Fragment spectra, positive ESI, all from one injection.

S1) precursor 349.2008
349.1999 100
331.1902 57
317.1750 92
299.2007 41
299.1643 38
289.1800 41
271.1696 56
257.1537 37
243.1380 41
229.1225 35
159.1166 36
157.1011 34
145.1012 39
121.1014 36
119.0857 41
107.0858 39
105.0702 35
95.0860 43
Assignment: Ion C20H29O5+, likely [M+H]+ of C20H28O5; structure open. Confidence 0.87. RT = 9.5 min.
Annotated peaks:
- 349.1999 C20H29O5+ (precursor)
- 331.1902 C20H27O4+ loss of H2O
- 317.1750 C19H25O4+ loss of CH4O
- 299.1643 C19H23O3+ loss of CH6O2
- 289.1800 C18H25O3+ loss of C2H4O2
- 271.1696 C18H23O2+ loss of C2H6O3
- 257.1537 C17H21O2+ loss of C3H8O3
- 243.1380 C16H19O2+
- 229.1225 C15H17O2+
- 119.0857 C9H11+
- 107.0858 C8H11+
- 105.0702 C8H9+
- 95.0860 C7H11+

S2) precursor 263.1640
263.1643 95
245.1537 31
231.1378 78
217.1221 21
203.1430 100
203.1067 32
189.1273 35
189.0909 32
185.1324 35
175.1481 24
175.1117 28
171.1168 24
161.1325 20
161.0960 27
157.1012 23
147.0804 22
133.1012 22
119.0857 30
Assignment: Composition C16H23O3+; not identified further. Confidence 1.00. RT = 9.5 min.
Annotated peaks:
- 263.1643 C16H23O3+ (precursor)
- 245.1537 C16H21O2+ loss of H2O
- 231.1378 C15H19O2+ loss of CH4O
- 217.1221 C14H17O2+ loss of C2H6O
- 203.1430 C14H19O+ loss of C2H4O2
- 203.1067 C13H15O2+ loss of C3H8O
- 189.1273 C13H17O+ loss of C3H6O2
- 189.0909 C12H13O2+ loss of C4H10O
- 185.1324 C14H17+ loss of C2H6O3
- 175.1481 C13H19+ loss of C3H4O3
- 171.1168 C13H15+ loss of C3H8O3
- 161.1325 C12H17+
- 147.0804 C10H11O+
- 119.0857 C9H11+

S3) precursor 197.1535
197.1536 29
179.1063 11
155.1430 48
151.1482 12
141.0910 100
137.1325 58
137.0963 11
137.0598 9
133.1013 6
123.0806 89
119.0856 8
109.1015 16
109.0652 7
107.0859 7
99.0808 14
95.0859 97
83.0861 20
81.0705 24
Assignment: Composition C12H21O2+; not identified further. Confidence 1.00. RT = 9.5 min.
Annotated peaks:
- 197.1536 C12H21O2+ (precursor)
- 155.1430 C10H19O+ loss of C2H2O
- 151.1482 C11H19+ loss of CH2O2
- 141.0910 C8H13O2+ loss of C4H8
- 137.1325 C10H17+ loss of C2H4O2
- 137.0963 C9H13O+ loss of C3H8O
- 119.0856 C9H11+ loss of C3H10O2
- 109.1015 C8H13+ loss of C4H8O2
- 109.0652 C7H9O+ loss of C5H12O
- 107.0859 C8H11+ loss of C4H10O2
- 99.0808 C6H11O+ loss of C6H10O
- 95.0859 C7H11+
- 83.0861 C6H11+
- 81.0705 C6H9+

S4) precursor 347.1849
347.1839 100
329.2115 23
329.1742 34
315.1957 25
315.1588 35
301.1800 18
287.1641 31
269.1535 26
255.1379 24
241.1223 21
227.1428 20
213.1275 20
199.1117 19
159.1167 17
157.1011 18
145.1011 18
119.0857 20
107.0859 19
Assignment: Composition C20H27O5+; not identified further. Confidence 1.00. RT = 9.5 min.
Annotated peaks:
- 347.1839 C20H27O5+ (precursor)
- 329.1742 C20H25O4+ loss of H2O
- 315.1588 C19H23O4+ loss of CH4O
- 301.1800 C19H25O3+ loss of CH2O2
- 287.1641 C18H23O3+ loss of C2H4O2
- 269.1535 C18H21O2+ loss of C2H6O3
- 255.1379 C17H19O2+ loss of C3H8O3
- 241.1223 C16H17O2+
- 227.1428 C16H19O+
- 213.1275 C15H17O+
- 199.1117 C14H15O+
- 119.0857 C9H11+
- 107.0859 C8H11+

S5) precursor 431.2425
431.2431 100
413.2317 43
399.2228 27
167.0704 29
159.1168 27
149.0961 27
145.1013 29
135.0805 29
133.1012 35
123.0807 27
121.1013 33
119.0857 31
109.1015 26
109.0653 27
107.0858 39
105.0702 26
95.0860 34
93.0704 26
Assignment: Ion C25H35O6+, likely [M+H]+ of C25H34O6; structure open. Confidence 0.83. RT = 9.6 min.
Annotated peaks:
- 431.2431 C25H35O6+ (precursor)
- 413.2317 C25H33O5+ loss of H2O
- 167.0704 C9H11O3+
- 119.0857 C9H11+
- 109.1015 C8H13+
- 109.0653 C7H9O+
- 107.0858 C8H11+
- 105.0702 C8H9+
- 95.0860 C7H11+
- 93.0704 C7H9+

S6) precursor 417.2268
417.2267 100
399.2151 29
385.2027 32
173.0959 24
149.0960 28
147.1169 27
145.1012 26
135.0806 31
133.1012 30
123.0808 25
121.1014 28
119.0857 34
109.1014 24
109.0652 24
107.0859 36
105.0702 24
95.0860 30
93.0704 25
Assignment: Composition C24H33O6+; not identified further. Confidence 1.00. RT = 9.6 min.
Possible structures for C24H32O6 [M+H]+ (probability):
- Asperterpene F, C=C1CC2C3(C)CCC(=O)C(C)(C)C3C(=O)C(O)C2(C)C2C(=O)OC(C)C(=O)C12C: 0.14
- Atranone C, CC1=CCC2=C(C(C)C)CC(=O)OC2(C)CCC(C)=C2OC(=O)C3C2C1OC3(C)O: 0.03
- none of these: 0.83
Annotated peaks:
- 417.2267 C24H33O6+ (precursor)
- 147.1169 C11H15+
- 119.0857 C9H11+
- 109.1014 C8H13+
- 109.0652 C7H9O+
- 107.0859 C8H11+
- 105.0702 C8H9+
- 95.0860 C7H11+
- 93.0704 C7H9+

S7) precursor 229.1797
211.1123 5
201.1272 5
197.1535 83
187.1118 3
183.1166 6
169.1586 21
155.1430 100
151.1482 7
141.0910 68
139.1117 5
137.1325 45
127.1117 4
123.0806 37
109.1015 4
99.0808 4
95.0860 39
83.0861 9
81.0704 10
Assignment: Ion C13H25O3+, likely [M+H]+ of C13H24O3; structure open. Confidence 0.99. RT = 9.6 min.
Annotated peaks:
- 197.1535 C12H21O2+ loss of CH4O
- 169.1586 C11H21O+ loss of C2H4O2
- 155.1430 C10H19O+ loss of C3H6O2
- 151.1482 C11H19+ loss of C2H6O3
- 141.0910 C8H13O2+ loss of C5H12O
- 139.1117 C9H15O+ loss of C4H10O2
- 137.1325 C10H17+ loss of C3H8O3
- 99.0808 C6H11O+
- 95.0860 C7H11+
- 83.0861 C6H11+
- 81.0704 C6H9+

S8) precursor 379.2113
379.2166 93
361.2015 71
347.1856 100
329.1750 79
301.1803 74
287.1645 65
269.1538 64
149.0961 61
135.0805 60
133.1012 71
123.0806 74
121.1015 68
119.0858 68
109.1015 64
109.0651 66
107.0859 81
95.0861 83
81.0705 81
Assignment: No confident match or formula. RT = 9.6 min

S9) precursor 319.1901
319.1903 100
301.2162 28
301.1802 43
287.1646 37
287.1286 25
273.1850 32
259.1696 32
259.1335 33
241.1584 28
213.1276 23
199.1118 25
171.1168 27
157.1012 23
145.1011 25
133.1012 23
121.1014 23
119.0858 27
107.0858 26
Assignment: Composition C19H27O4+; not identified further. Confidence 1.00. RT = 9.6 min.
Annotated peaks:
- 319.1903 C19H27O4+ (precursor)
- 301.1802 C19H25O3+ loss of H2O
- 287.1646 C18H23O3+ loss of CH4O
- 273.1850 C18H25O2+ loss of CH2O2
- 259.1696 C17H23O2+ loss of C2H4O2
- 259.1335 C16H19O3+ loss of C3H8O
- 241.1584 C17H21O+ loss of C2H6O3
- 213.1276 C15H17O+
- 199.1118 C14H15O+
- 171.1168 C13H15+
- 119.0858 C9H11+
- 107.0858 C8H11+

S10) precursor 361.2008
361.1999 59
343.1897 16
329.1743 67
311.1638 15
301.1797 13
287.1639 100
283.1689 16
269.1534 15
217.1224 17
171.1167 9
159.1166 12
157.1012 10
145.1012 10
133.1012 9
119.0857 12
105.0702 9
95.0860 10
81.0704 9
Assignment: Composition C21H29O5+; not identified further. Confidence 1.00. RT = 9.6 min.
Annotated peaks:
- 361.1999 C21H29O5+ (precursor)
- 329.1743 C20H25O4+ loss of CH4O
- 311.1638 C20H23O3+ loss of CH6O2
- 301.1797 C19H25O3+ loss of C2H4O2
- 287.1639 C18H23O3+ loss of C3H6O2
- 283.1689 C19H23O2+ loss of C2H6O3
- 269.1534 C18H21O2+ loss of C3H8O3
- 217.1224 C14H17O2+
- 171.1167 C13H15+
- 119.0857 C9H11+
- 105.0702 C8H9+
- 95.0860 C7H11+
- 81.0704 C6H9+

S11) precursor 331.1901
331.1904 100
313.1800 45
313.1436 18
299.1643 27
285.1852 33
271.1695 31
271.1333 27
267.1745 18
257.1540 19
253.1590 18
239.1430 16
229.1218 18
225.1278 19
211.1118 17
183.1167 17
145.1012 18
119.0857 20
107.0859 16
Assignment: Composition C20H27O4+; not identified further. Confidence 1.00. RT = 9.6 min.
Annotated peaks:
- 331.1904 C20H27O4+ (precursor)
- 313.1800 C20H25O3+ loss of H2O
- 299.1643 C19H23O3+ loss of CH4O
- 285.1852 C19H25O2+ loss of CH2O2
- 271.1695 C18H23O2+ loss of C2H4O2
- 271.1333 C17H19O3+ loss of C3H8O
- 267.1745 C19H23O+ loss of CH2O2 + H2O
- 257.1540 C17H21O2+ loss of C3H6O2
- 253.1590 C18H21O+ loss of C2H6O3
- 239.1430 C17H19O+ loss of C3H8O3
- 229.1218 C15H17O2+
- 225.1278 C16H17O+
- 211.1118 C15H15O+
- 183.1167 C14H15+
- 119.0857 C9H11+
- 107.0859 C8H11+

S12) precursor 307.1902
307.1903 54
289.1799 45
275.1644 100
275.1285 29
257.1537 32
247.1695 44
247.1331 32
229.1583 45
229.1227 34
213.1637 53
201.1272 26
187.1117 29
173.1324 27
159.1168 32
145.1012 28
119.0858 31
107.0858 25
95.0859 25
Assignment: Composition C18H27O4+; not identified further. Confidence 1.00. RT = 9.6 min.
Annotated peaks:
- 307.1903 C18H27O4+ (precursor)
- 289.1799 C18H25O3+ loss of H2O
- 275.1644 C17H23O3+ loss of CH4O
- 257.1537 C17H21O2+ loss of CH6O2
- 247.1695 C16H23O2+ loss of C2H4O2
- 247.1331 C15H19O3+ loss of C3H8O
- 229.1583 C16H21O+ loss of C2H6O3
- 229.1227 C15H17O2+ loss of C3H10O2
- 213.1637 C16H21+ loss of C2H6O4
- 201.1272 C14H17O+
- 173.1324 C13H17+
- 119.0858 C9H11+
- 107.0858 C8H11+
- 95.0859 C7H11+

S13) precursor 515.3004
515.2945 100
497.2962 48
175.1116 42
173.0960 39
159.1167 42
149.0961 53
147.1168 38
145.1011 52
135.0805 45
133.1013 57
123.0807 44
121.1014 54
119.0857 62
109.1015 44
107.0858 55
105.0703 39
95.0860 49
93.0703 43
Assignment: No confident match or formula. RT = 9.6 min

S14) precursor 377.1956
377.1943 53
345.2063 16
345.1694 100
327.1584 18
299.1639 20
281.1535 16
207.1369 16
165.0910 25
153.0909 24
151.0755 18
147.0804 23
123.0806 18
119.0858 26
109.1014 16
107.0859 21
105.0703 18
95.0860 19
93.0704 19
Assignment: Composition C21H29O6+; not identified further. Confidence 0.99. RT = 9.6 min.
Annotated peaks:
- 377.1943 C21H29O6+ (precursor)
- 345.1694 C20H25O5+ loss of CH4O
- 299.1639 C19H23O3+ loss of C2H6O3
- 281.1535 C19H21O2+ loss of C2H8O4
- 165.0910 C10H13O2+
- 153.0909 C9H13O2+
- 151.0755 C9H11O2+
- 147.0804 C10H11O+
- 119.0858 C9H11+
- 109.1014 C8H13+
- 107.0859 C8H11+
- 105.0703 C8H9+
- 95.0860 C7H11+
- 93.0704 C7H9+

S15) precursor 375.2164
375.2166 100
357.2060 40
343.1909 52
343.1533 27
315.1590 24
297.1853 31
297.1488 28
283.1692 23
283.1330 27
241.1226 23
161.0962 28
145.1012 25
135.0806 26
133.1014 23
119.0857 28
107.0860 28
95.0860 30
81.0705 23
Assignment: Composition C22H31O5+; not identified further. Confidence 1.00. RT = 9.6 min.
Annotated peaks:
- 375.2166 C22H31O5+ (precursor)
- 357.2060 C22H29O4+ loss of H2O
- 343.1909 C21H27O4+ loss of CH4O
- 315.1590 C19H23O4+ loss of C3H8O
- 297.1853 C20H25O2+ loss of C2H6O3
- 297.1488 C19H21O3+ loss of C3H10O2
- 283.1692 C19H23O2+ loss of C3H8O3
- 241.1226 C16H17O2+
- 119.0857 C9H11+
- 107.0860 C8H11+
- 95.0860 C7H11+
- 81.0705 C6H9+

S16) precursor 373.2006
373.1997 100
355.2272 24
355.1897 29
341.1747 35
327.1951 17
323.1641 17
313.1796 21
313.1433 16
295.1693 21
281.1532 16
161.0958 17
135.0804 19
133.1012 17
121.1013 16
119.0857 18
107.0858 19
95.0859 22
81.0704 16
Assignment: Composition C22H29O5+; not identified further. Confidence 1.00. RT = 9.6 min.
Annotated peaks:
- 373.1997 C22H29O5+ (precursor)
- 341.1747 C21H25O4+ loss of CH4O
- 327.1951 C21H27O3+ loss of CH2O2
- 323.1641 C21H23O3+ loss of CH6O2
- 313.1796 C20H25O3+ loss of C2H4O2
- 313.1433 C19H21O4+ loss of C3H8O
- 295.1693 C20H23O2+ loss of C2H6O3
- 281.1532 C19H21O2+ loss of C3H8O3
- 119.0857 C9H11+
- 107.0858 C8H11+
- 95.0859 C7H11+
- 81.0704 C6H9+

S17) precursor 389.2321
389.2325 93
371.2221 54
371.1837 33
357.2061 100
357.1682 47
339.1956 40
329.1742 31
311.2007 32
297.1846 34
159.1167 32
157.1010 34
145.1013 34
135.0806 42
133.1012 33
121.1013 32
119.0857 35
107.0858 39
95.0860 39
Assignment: Composition C23H33O5+; not identified further. Confidence 1.00. RT = 9.6 min.
Annotated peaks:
- 389.2325 C23H33O5+ (precursor)
- 371.2221 C23H31O4+ loss of H2O
- 357.2061 C22H29O4+ loss of CH4O
- 339.1956 C22H27O3+ loss of CH6O2
- 311.2007 C21H27O2+ loss of C2H6O3
- 297.1846 C20H25O2+ loss of C3H8O3
- 119.0857 C9H11+
- 107.0858 C8H11+
- 95.0860 C7H11+

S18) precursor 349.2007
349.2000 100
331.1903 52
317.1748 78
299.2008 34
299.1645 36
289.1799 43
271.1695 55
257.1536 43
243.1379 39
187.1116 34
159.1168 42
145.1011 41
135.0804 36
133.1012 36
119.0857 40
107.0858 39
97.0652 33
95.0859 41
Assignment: Ion C20H29O5+, likely [M+H]+ of C20H28O5; structure open. Confidence 0.70. RT = 9.6 min.
Annotated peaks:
- 349.2000 C20H29O5+ (precursor)
- 331.1903 C20H27O4+ loss of H2O
- 317.1748 C19H25O4+ loss of CH4O
- 299.1645 C19H23O3+ loss of CH6O2
- 289.1799 C18H25O3+ loss of C2H4O2
- 271.1695 C18H23O2+ loss of C2H6O3
- 257.1536 C17H21O2+ loss of C3H8O3
- 243.1379 C16H19O2+
- 119.0857 C9H11+
- 107.0858 C8H11+
- 97.0652 C6H9O+
- 95.0859 C7H11+

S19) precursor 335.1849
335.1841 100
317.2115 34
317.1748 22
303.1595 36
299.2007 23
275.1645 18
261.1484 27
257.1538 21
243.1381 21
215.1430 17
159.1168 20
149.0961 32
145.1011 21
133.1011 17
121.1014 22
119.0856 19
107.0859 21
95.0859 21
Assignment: Composition C19H27O5+; not identified further. Confidence 1.00. RT = 9.6 min.
Annotated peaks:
- 335.1841 C19H27O5+ (precursor)
- 317.1748 C19H25O4+ loss of H2O
- 303.1595 C18H23O4+ loss of CH4O
- 275.1645 C17H23O3+ loss of C2H4O2
- 261.1484 C16H21O3+ loss of C3H6O2
- 257.1538 C17H21O2+ loss of C2H6O3
- 243.1381 C16H19O2+ loss of C3H8O3
- 215.1430 C15H19O+
- 119.0856 C9H11+
- 107.0859 C8H11+
- 95.0859 C7H11+

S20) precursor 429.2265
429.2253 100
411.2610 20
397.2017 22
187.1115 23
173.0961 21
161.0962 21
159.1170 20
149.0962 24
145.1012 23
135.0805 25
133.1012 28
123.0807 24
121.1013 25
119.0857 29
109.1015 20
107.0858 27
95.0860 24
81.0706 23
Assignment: Tentative composition C25H33O6+. Confidence 0.81. RT = 9.6 min.
Annotated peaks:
- 429.2253 C25H33O6+ (precursor)
- 397.2017 C24H29O5+ loss of CH4O
- 119.0857 C9H11+
- 109.1015 C8H13+
- 107.0858 C8H11+
- 95.0860 C7H11+
- 81.0706 C6H9+

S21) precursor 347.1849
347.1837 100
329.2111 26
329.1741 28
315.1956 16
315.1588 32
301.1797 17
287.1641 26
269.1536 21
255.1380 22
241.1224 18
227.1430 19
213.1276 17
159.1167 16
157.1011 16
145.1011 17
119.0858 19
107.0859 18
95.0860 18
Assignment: Composition C20H27O5+; not identified further. Confidence 1.00. RT = 9.6 min.
Annotated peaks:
- 347.1837 C20H27O5+ (precursor)
- 315.1588 C19H23O4+ loss of CH4O
- 301.1797 C19H25O3+ loss of CH2O2
- 287.1641 C18H23O3+ loss of C2H4O2
- 269.1536 C18H21O2+ loss of C2H6O3
- 255.1380 C17H19O2+ loss of C3H8O3
- 241.1224 C16H17O2+
- 227.1430 C16H19O+
- 213.1276 C15H17O+
- 119.0858 C9H11+
- 107.0859 C8H11+
- 95.0860 C7H11+

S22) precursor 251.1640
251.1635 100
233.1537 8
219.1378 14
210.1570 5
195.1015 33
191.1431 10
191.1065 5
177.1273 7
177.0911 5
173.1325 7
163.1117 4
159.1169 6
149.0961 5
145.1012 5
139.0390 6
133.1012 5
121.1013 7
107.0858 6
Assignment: Ion C15H23O3+, likely [M+H]+ of C15H22O3; structure open. Confidence 0.94. RT = 9.7 min.
Annotated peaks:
- 251.1635 C15H23O3+ (precursor)
- 233.1537 C15H21O2+ loss of H2O
- 219.1378 C14H19O2+ loss of CH4O
- 195.1015 C11H15O3+ loss of C4H8
- 191.1431 C13H19O+ loss of C2H4O2
- 191.1065 C12H15O2+ loss of C3H8O
- 177.1273 C12H17O+ loss of C3H6O2
- 177.0911 C11H13O2+ loss of C4H10O
- 173.1325 C13H17+ loss of C2H6O3
- 163.1117 C11H15O+ loss of C4H8O2
- 139.0390 C7H7O3+
- 107.0858 C8H11+

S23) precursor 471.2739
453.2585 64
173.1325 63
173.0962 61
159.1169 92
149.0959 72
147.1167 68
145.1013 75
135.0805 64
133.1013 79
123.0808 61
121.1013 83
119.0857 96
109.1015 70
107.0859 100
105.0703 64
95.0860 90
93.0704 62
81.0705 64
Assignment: Composition C28H39O6+; not identified further. Confidence 0.99. RT = 9.7 min.
Annotated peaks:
- 173.1325 C13H17+
- 147.1167 C11H15+
- 119.0857 C9H11+
- 109.1015 C8H13+
- 107.0859 C8H11+
- 105.0703 C8H9+
- 95.0860 C7H11+
- 93.0704 C7H9+
- 81.0705 C6H9+

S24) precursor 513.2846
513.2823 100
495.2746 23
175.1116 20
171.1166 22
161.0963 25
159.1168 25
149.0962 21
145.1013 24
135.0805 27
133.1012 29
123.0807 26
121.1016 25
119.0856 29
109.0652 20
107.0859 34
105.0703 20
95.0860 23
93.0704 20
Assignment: Not annotated. RT = 9.7 min

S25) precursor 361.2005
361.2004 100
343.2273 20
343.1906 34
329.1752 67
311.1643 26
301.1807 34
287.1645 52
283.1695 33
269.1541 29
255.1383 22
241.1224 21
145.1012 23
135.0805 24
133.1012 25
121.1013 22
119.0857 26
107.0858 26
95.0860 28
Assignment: Composition C21H29O5+; not identified further. Confidence 1.00. RT = 9.7 min.
Annotated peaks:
- 361.2004 C21H29O5+ (precursor)
- 343.1906 C21H27O4+ loss of H2O
- 329.1752 C20H25O4+ loss of CH4O
- 311.1643 C20H23O3+ loss of CH6O2
- 301.1807 C19H25O3+ loss of C2H4O2
- 287.1645 C18H23O3+ loss of C3H6O2
- 283.1695 C19H23O2+ loss of C2H6O3
- 269.1541 C18H21O2+ loss of C3H8O3
- 255.1383 C17H19O2+
- 241.1224 C16H17O2+
- 119.0857 C9H11+
- 107.0858 C8H11+
- 95.0860 C7H11+

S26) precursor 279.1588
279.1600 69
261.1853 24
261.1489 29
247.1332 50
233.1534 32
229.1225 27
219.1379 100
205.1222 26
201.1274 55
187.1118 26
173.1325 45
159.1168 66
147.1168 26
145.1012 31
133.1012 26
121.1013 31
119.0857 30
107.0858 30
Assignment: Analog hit: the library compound | CC(C(=O)O)=C1CCC2(C)CCC(=O)C(C)C2C1=O | [M+H]+ | delta +14.0157 | +CH2. (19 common, 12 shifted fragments) Ion C16H23O4+, neutral C16H22O4. The scaffold is a hypothesis. RT = 9.7 min.
Annotated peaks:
- 279.1600 C16H23O4+ (precursor)
- 261.1489 C16H21O3+ loss of H2O
- 247.1332 C15H19O3+ loss of CH4O
- 233.1534 C15H21O2+ loss of CH2O2
- 229.1225 C15H17O2+ loss of CH6O2
- 219.1379 C14H19O2+ loss of C2H4O2
- 205.1222 C13H17O2+ loss of C3H6O2
- 201.1274 C14H17O+ loss of C2H6O3
- 173.1325 C13H17+
- 147.1168 C11H15+
- 119.0857 C9H11+
- 107.0858 C8H11+

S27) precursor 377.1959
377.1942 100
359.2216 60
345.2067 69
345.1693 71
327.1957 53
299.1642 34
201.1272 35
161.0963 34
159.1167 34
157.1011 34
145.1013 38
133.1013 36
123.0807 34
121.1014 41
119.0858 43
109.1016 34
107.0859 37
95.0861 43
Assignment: Composition C21H29O6+; not identified further. Confidence 0.99. RT = 9.7 min.
Annotated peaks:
- 377.1942 C21H29O6+ (precursor)
- 345.1693 C20H25O5+ loss of CH4O
- 299.1642 C19H23O3+ loss of C2H6O3
- 201.1272 C14H17O+
- 119.0858 C9H11+
- 109.1016 C8H13+
- 107.0859 C8H11+
- 95.0861 C7H11+

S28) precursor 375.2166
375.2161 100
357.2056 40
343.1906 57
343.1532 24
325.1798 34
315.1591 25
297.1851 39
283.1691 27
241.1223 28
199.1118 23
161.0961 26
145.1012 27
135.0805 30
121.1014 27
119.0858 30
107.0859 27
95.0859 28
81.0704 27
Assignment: Composition C22H31O5+; not identified further. Confidence 1.00. RT = 9.7 min.
Annotated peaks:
- 375.2161 C22H31O5+ (precursor)
- 357.2056 C22H29O4+ loss of H2O
- 343.1906 C21H27O4+ loss of CH4O
- 325.1798 C21H25O3+ loss of CH6O2
- 315.1591 C19H23O4+ loss of C3H8O
- 297.1851 C20H25O2+ loss of C2H6O3
- 283.1691 C19H23O2+ loss of C3H8O3
- 241.1223 C16H17O2+
- 199.1118 C14H15O+
- 119.0858 C9H11+
- 107.0859 C8H11+
- 95.0859 C7H11+
- 81.0704 C6H9+

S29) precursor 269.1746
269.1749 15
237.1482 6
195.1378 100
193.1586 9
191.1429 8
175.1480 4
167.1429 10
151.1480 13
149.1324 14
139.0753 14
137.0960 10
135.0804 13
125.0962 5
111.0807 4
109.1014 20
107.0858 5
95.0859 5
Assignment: Composition C15H25O4+; not identified further. Confidence 1.00. RT = 9.7 min.
Annotated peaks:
- 269.1749 C15H25O4+ (precursor)
- 237.1482 C14H21O3+ loss of CH4O
- 195.1378 C12H19O2+ loss of C3H6O2
- 193.1586 C13H21O+ loss of C2H4O3
- 191.1429 C13H19O+ loss of C2H6O3
- 175.1480 C13H19+ loss of C2H6O4
- 167.1429 C11H19O+
- 151.1480 C11H19+
- 149.1324 C11H17+
- 139.0753 C8H11O2+
- 137.0960 C9H13O+
- 125.0962 C8H13O+
- 109.1014 C8H13+
- 107.0858 C8H11+
- 95.0859 C7H11+

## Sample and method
Source given for the study: environmental samples
Mass spectrometer: Q Exactive
Preparation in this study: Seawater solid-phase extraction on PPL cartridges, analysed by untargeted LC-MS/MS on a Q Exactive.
Extract: PPL solid-phase extraction
Material: coastal sea water DOM
Data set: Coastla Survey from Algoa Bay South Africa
